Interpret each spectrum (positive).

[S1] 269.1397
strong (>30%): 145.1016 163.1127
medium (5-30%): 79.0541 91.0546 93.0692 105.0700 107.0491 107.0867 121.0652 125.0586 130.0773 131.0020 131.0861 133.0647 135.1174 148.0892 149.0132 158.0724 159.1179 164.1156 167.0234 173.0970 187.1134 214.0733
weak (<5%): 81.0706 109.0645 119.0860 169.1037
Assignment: C14H21O5+; most likely C14H20O5 as [M+H]+. No structure assigned. Observed at 3.6 min.
Fragment ions: 79.0541 C6H7+ (C8H14O5 lost); 81.0706 C6H9+ (C8H12O5 lost); 91.0546 C7H7+ (C7H14O5 lost); 93.0692 C7H9+ (C7H12O5 lost); 105.0700 C8H9+ (C6H12O5 lost); 107.0491 C7H7O+ (C7H14O4 lost); 109.0645 C7H9O+ (C7H12O4 lost); 119.0860 C9H11+ (C5H10O5 lost); 121.0652 C8H9O+ (C6H12O4 lost); 131.0861 C10H11+ (C4H10O5 lost); 133.0647 C9H9O+ (C5H12O4 lost); 135.1174 C10H15+ (C4H6O5 lost); 145.1016 C11H13+ (C3H8O5 lost); 159.1179 C12H15+ (C2H6O5 lost); 163.1127 C11H15O+ (C3H6O4 lost); 173.0970 C12H13O+ (C2H8O4 lost)

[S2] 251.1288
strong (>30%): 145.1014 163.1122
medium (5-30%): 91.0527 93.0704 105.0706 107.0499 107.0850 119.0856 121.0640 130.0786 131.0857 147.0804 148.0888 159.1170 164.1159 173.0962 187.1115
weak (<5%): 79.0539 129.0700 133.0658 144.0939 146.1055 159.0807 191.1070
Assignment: C14H19O4+; most likely C14H18O4 as [M+H]+. No structure assigned. Observed at 3.6 min.
Fragment ions: 79.0539 C6H7+ (C8H12O4 lost); 93.0704 C7H9+ (C7H10O4 lost); 105.0706 C8H9+ (C6H10O4 lost); 107.0499 C7H7O+ (C7H12O3 lost); 107.0850 C8H11+ (C6H8O4 lost); 119.0856 C9H11+ (C5H8O4 lost); 121.0640 C8H9O+ (C6H10O3 lost); 129.0700 C10H9+ (C4H10O4 lost); 131.0857 C10H11+ (C4H8O4 lost); 133.0658 C9H9O+ (C5H10O3 lost); 145.1014 C11H13+ (C3H6O4 lost); 147.0804 C10H11O+ (C4H8O3 lost); 159.0807 C11H11O+ (C3H8O3 lost); 159.1170 C12H15+ (C2H4O4 lost); 163.1122 C11H15O+ (C3H4O3 lost); 173.0962 C12H13O+ (C2H6O3 lost); 187.1115 C13H15O+ (CH2O2 + H2O lost); 191.1070 C12H15O2+ (C2H4O2 lost)

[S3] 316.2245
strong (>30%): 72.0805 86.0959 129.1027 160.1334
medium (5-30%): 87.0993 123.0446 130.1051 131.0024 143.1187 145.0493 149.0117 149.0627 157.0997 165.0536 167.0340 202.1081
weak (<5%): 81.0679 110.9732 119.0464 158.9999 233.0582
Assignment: C15H30N3O4+; most likely C15H29N3O4 as [M+H]+. No structure assigned. Likely class: Polypeptides. Observed at 3.6 min.
Fragment ions: 72.0805 C4H10N+; 86.0959 C5H12N+; 123.0446 C7H7O2+ (C8H23N3O2 lost); 129.1027 C6H13N2O+ (C9H17NO3 lost); 143.1187 C7H15N2O+ (C8H15NO3 lost); 145.0493 C6H9O4+ (C9H21N3 lost); 160.1334 C8H18NO2+ (C7H12N2O2 lost); 167.0340 C8H7O4+ (C7H23N3 lost); 202.1081 C9H16NO4+ (C6H14N2 lost)

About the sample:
Species: Malus domestica
Mass spectrometer: maXis
Preparation in this study: Methanol-water or ethanol-water extraction with internal standards (sulfa drugs); C18 reversed-phase UHPLC, Bruker maXis Impact QTOF, positive electrospray, LC-MS/MS.
Run details: strain: Granny; material: apple cider; extract: ethanol-water (9:1); method: maXis Impact HD, C18, positive
